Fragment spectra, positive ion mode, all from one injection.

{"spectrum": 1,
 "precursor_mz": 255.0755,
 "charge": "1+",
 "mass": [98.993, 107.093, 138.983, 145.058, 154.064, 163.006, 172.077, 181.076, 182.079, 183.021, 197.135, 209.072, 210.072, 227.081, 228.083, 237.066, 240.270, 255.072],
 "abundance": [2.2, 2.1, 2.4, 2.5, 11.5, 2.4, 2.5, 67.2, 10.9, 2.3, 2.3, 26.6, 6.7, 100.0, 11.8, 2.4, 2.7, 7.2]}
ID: Likely formula C14H10N2O3 ([M+H]+, ion C14H11N2O3+). (p = 0.99). Eluted at 256 s.
Chance of each structure for C14H10N2O3 [M+H]+: 9H-Pyrido(3,4-b)indole-3-carboxylic acid, 1-acetyl-, CC(=O)c1nc(C(=O)O)cc2c1[nH]c1ccccc12: 0.15; O=C(O)c1cc2c([nH]c3ccccc32)c(C=CO)n1 (in silico): 0.10; none of these: 0.75
Peak formulas, by exact mass: 181.076: C12H9N2+; 209.072: C13H9N2O+; 227.081: C13H11N2O2+

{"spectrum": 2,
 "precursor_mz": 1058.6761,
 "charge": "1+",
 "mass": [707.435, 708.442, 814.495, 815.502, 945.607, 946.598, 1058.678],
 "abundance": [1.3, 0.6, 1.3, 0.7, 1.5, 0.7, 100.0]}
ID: Likely formula C53H93N7O13 ([M+Na]+, ion C53H93N7NaO13+). Likely class: Peptidomimetics. (p = 0.91). Eluted at 469 s.
Chance of each structure for C53H93N7O13 [M+Na]+: Surfactin C, CC(C)CCCCCCCCCC1CC(O)=NC(CCC(=O)O)C(O)=NC(CC(C)C)C(O)=NC(CC(C)C)C(O)=NC(C(C)C)C(O)=NC(CC(=O)O)C(O)=NC(CC(C)C)C(O)=NC(CC(C)C)C(=O)O1: 0.20; CCC(C)CCCCCCCCC1CC(O)=NC(CCC(=O)O)C(O)=NC(CC(C)C)C(O)=NC(CC(C)C)C(O)=NC(C(C)C)C(O)=NC(CC(=O)O)C(O)=NC(CC(C)C)C(O)=NC(CC(C)C)C(=O)O1: 0.06; Esperin, CCCCCCCCCCCCC1CC(=O)NC(CCC(=O)O)C(=O)NC(CC(C)C)C(=O)NC(CC(C)C)C(=O)NC(C(C)C)C(=O)NC(C(=O)NC(CC(C)C)C(=O)NC(CC(C)C)C(=O)O)CC(=O)O1: 0.03; none of these: 0.71

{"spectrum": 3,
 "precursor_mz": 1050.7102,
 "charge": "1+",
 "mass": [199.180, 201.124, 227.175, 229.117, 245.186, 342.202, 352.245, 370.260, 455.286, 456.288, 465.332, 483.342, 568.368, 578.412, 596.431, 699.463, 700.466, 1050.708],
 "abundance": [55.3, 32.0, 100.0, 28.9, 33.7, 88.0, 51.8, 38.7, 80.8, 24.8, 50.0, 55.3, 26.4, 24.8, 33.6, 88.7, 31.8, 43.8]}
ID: Likely formula C54H95N7O13 ([M+H]+, ion C54H96N7O13+). (p = 0.98). Eluted at 476 s.
Peak formulas, by exact mass: 199.180: C11H23N2O+; 201.124: C9H17N2O3+; 227.175: C12H23N2O2+; 245.186: C12H25N2O3+; 1050.708: C54H96N7O13+ (precursor)

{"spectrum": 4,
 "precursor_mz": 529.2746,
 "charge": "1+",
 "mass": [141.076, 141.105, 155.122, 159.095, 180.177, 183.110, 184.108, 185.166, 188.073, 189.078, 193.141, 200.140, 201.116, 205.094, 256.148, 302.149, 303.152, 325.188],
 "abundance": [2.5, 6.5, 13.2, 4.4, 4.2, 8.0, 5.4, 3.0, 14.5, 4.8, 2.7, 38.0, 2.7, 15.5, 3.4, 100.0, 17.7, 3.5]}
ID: Likely formula C26H36N6O6 ([M+H]+, ion C26H37N6O6+). (p = 0.96). Eluted at 205 s.
Chance of each structure for C26H36N6O6 [M+H]+: CCC(C)C(NC(=O)C(N)CC(N)=O)C(=O)N1CCCC1C(=O)NC(Cc1c[nH]c2ccccc12)C(=O)O (in silico): 0.14; CC(C)CC(NC(=O)C(N)CC(N)=O)C(=O)N1CCCC1C(=O)NC(Cc1c[nH]c2ccccc12)C(=O)O (in silico): 0.04; none of these: 0.82
Peak formulas, by exact mass: 183.110: C4H15N4O4+; 184.108: C8H14N3O2+; 200.140: C9H18N3O2+; 205.094: C6H13N4O4+

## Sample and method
Sample origin: Bacillus subtilis
Mass spectrometer: maXis
Sample metadata: strain: EA-CB0015; genotype: morphotype S
Study: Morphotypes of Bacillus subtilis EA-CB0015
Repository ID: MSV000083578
